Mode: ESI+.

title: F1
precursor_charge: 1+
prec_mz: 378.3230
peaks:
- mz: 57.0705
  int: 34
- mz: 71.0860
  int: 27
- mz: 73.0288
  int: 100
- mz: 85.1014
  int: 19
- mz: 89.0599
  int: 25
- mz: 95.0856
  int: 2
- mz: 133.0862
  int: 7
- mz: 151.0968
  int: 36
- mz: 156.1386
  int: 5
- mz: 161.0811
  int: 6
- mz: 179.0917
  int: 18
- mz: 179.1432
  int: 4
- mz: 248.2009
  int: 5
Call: C20H44NO5+; most likely C20H40O5 as [M+NH4]+. No structure assigned. Estimated probability 0.97. tR 342 s.
Peaks:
  57.0705 C4H9+
  71.0860 C5H11+
  73.0288 C3H5O2+
  85.1014 C6H13+
  151.0968 C6H15O4+
  156.1386 C9H18NO+
  161.0811 C7H13O4+
  179.0917 C7H15O5+
  179.1432 C12H19O+
Candidates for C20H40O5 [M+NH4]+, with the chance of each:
  17% CCCCCCCCCCCCCOCCOCCOCCOC=O (in silico)
  83% not listed

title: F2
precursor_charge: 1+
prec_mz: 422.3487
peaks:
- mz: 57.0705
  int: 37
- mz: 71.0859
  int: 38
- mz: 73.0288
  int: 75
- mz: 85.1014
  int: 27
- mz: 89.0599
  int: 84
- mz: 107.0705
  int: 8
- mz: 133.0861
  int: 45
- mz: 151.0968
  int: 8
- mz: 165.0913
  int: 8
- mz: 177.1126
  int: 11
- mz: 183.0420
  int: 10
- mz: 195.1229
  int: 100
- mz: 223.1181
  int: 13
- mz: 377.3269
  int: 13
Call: C22H48NO6+; most likely C22H44O6 as [M+NH4]+. No structure assigned. Class: Carboxylic acids and derivatives. Estimated probability 0.92. tR 342 s.
Peaks:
  57.0705 C4H9+
  71.0859 C5H11+
  73.0288 C3H5O2+
  85.1014 C6H13+
  107.0705 C4H11O3+
  151.0968 C6H15O4+
  165.0913 C10H13O2+
  195.1229 C8H19O5+
  223.1181 C9H19O6+
  377.3269 C21H45O5+ (CH3NO lost)
Candidates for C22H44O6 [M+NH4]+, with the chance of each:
  20% CCCCCCCCCCCCCOCCOCCOCCOCCOC=O (in silico)
  80% not listed

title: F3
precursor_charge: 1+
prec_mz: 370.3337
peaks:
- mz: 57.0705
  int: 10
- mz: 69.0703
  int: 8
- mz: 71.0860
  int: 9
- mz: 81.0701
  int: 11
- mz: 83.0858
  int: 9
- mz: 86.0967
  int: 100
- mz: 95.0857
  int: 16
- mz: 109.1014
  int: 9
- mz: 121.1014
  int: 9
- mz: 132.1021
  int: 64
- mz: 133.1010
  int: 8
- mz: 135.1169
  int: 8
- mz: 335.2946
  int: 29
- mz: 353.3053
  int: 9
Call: Tentative composition C22H44NO3+. Estimated probability 0.80. tR 343 s.
Peaks:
  57.0705 C4H9+
  69.0703 C5H9+
  71.0860 C5H11+
  81.0701 C6H9+
  83.0858 C6H11+
  86.0967 C5H12N+
  95.0857 C7H11+
  109.1014 C8H13+
  132.1021 C6H14NO2+
  133.1010 C10H13+
  135.1169 C10H15+
  335.2946 C22H39O2+ (H2O + NH3 lost)
  353.3053 C22H41O3+ (NH3 lost)

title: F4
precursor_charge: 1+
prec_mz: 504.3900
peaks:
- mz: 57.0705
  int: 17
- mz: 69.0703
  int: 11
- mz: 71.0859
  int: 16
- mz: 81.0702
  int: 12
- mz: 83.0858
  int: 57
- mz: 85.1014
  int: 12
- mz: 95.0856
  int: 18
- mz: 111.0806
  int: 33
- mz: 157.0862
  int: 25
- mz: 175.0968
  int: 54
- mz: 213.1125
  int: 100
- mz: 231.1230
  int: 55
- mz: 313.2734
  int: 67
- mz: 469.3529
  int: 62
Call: C27H54NO7+; most likely C27H50O7 as [M+NH4]+. No structure assigned. Class: Glycerolipids. Estimated probability 1.00. tR 344 s.
Peaks:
  57.0705 C4H9+
  69.0703 C5H9+
  71.0859 C5H11+
  81.0702 C6H9+
  83.0858 C6H11+
  85.1014 C6H13+
  95.0856 C7H11+
  111.0806 C7H11O+
  157.0862 C8H13O3+
  175.0968 C8H15O4+
  213.1125 C11H17O4+
  231.1230 C11H19O5+
  313.2734 C19H37O3+
  469.3529 C27H49O6+ (H2O + NH3 lost)

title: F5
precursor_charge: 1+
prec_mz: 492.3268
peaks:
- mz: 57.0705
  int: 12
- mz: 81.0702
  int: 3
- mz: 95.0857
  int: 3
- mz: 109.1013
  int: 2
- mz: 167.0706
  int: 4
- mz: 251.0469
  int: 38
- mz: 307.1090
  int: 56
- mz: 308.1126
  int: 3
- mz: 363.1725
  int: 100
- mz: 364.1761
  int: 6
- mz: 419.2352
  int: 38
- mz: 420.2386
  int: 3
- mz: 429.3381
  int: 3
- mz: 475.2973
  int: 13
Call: No annotation. tR 346 s.

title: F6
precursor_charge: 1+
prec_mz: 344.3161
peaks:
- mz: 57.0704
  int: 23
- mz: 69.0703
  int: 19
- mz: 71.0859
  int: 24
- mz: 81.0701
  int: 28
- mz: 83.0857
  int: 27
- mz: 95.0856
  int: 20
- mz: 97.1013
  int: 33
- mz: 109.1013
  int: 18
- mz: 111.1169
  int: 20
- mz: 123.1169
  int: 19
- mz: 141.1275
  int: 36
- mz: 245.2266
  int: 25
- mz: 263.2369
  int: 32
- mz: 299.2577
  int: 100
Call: Composition C20H42NO3+; not identified further. Estimated probability 1.00. tR 348 s.
Peaks:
  57.0704 C4H9+
  69.0703 C5H9+
  71.0859 C5H11+
  81.0701 C6H9+
  83.0857 C6H11+
  95.0856 C7H11+
  97.1013 C7H13+
  109.1013 C8H13+
  111.1169 C8H15+
  123.1169 C9H15+
  141.1275 C9H17O+
  245.2266 C18H29+ (C2H13NO3 lost)
  263.2369 C18H31O+ (C2H11NO2 lost)
  299.2577 C18H35O3+ (C2H7N lost)

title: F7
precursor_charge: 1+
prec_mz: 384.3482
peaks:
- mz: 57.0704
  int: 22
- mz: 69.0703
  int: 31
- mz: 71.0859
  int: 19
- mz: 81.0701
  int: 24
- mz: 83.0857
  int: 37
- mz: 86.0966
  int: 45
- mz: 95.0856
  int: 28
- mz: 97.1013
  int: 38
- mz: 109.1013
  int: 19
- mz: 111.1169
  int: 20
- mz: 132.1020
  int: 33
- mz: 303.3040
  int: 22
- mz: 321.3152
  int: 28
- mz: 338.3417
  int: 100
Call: C23H46NO3+; most likely C23H45NO3 as [M+H]+. No structure assigned. Class: Carboxylic acids and derivatives. Estimated probability 0.94. tR 348 s.
Peaks:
  57.0704 C4H9+
  69.0703 C5H9+
  71.0859 C5H11+
  81.0701 C6H9+
  83.0857 C6H11+
  86.0966 C5H12N+
  95.0856 C7H11+
  97.1013 C7H13+
  109.1013 C8H13+
  111.1169 C8H15+
  132.1020 C6H14NO2+
  303.3040 C22H39+ (CH7NO3 lost)
  321.3152 C22H41O+ (CH5NO2 lost)
  338.3417 C22H44NO+ (CH2O2 lost)
Candidates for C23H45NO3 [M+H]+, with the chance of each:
  6% 2-(heptadecanoylamino)-4-methylpentanoic acid, CCCCCCCCCCCCCCCCC(=O)NC(CC(C)C)C(=O)O (in silico)
  5% N-Stearoyl valine, CCCCCCCCCCCCCCCCCC(=O)NC(C(=O)O)C(C)C
  3% 23-amino-23-oxotricosanoic acid, NC(=O)CCCCCCCCCCCCCCCCCCCCCC(=O)O
  86% not listed

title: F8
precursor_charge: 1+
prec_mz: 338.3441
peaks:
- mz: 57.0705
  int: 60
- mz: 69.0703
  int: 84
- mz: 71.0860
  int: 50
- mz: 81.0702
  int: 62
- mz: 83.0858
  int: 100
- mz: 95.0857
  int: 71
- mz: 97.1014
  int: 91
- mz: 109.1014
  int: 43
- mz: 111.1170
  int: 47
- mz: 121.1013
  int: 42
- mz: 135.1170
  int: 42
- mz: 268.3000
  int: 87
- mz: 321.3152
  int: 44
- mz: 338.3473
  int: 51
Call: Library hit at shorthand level: FA 22:1 amide | C22H43NO | [M+H]+. Compound class: fatty acid amide. Co-elutes with F7, which gives this ion as a fragment: possibly formed in the source. tR 349 s.
Peaks:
  57.0705 C4H9+
  69.0703 C5H9+
  71.0860 C5H11+
  81.0702 C6H9+
  83.0858 C6H11+
  95.0857 C7H11+
  97.1014 C7H13+
  109.1014 C8H13+
  111.1170 C8H15+
  135.1170 C10H15+
  321.3152 C22H41O+ (NH3 lost)

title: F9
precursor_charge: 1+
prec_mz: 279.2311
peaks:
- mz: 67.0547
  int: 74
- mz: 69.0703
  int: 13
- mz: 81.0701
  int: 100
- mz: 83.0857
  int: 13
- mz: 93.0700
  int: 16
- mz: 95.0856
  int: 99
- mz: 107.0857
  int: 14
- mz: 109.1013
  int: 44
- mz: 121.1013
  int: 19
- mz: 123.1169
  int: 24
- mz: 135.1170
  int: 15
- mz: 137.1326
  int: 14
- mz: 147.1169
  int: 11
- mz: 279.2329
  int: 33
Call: Composition C18H31O2+; not identified further. Class: Fatty Acyls. Estimated probability 1.00. tR 350 s.
Peaks:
  67.0547 C5H7+
  69.0703 C5H9+
  81.0701 C6H9+
  83.0857 C6H11+
  93.0700 C7H9+
  95.0856 C7H11+
  107.0857 C8H11+
  109.1013 C8H13+
  123.1169 C9H15+
  135.1170 C10H15+
  137.1326 C10H17+
  147.1169 C11H15+
  279.2329 C18H31O2+ (precursor)

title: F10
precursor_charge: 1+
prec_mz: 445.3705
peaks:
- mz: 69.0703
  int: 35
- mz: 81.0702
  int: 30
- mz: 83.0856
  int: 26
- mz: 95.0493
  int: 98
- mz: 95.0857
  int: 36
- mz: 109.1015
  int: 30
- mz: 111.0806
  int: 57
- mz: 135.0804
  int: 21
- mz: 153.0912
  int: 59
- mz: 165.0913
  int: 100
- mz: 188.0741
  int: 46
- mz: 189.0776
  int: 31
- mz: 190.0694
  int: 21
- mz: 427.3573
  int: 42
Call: Composition C29H49O3+; not identified further. Estimated probability 0.96. tR 351 s.
Peaks:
  69.0703 C5H9+
  81.0702 C6H9+
  83.0856 C6H11+
  95.0493 C6H7O+
  95.0857 C7H11+
  109.1015 C8H13+
  111.0806 C7H11O+
  135.0804 C9H11O+
  153.0912 C9H13O2+
  165.0913 C10H13O2+
  427.3573 C29H47O2+ (H2O lost)

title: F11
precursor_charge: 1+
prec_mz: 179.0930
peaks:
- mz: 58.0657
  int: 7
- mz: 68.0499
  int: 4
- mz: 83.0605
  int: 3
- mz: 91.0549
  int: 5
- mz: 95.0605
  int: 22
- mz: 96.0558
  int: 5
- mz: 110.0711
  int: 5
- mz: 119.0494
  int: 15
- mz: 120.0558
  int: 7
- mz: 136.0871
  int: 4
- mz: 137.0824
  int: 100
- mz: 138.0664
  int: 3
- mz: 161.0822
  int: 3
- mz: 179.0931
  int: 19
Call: Composition C8H11N4O+; not identified further. Estimated probability 0.99. tR 351 s.
Peaks:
  58.0657 C3H8N+
  68.0499 C4H6N+
  95.0605 C5H7N2+ (C3H4N2O lost)
  96.0558 C4H6N3+ (C4H5NO lost)
  110.0711 C5H8N3+ (C3H3NO lost)
  120.0558 C6H6N3+ (C2H5NO lost)
  137.0824 C6H9N4+ (C2H2O lost)
  179.0931 C8H11N4O+ (precursor)

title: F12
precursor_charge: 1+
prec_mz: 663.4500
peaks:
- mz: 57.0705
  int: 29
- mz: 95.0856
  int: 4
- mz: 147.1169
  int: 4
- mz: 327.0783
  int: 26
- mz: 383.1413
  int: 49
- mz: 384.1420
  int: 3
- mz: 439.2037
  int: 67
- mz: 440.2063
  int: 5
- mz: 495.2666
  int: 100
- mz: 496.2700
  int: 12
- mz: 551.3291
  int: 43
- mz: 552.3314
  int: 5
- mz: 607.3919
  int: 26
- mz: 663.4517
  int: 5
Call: No confident match or formula. tR 352 s.

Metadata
Sample origin: Homo sapiens
MS platform: Q Exactive
Study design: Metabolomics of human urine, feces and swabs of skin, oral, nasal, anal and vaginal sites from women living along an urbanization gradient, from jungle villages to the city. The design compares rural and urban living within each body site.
Run details: extract: ethanol-water (9:1); method: C18 positive ESI, Q Exactive; clinical group: healthy; material: feces
Data set: Amerindians UrbanizationGradient
Accession: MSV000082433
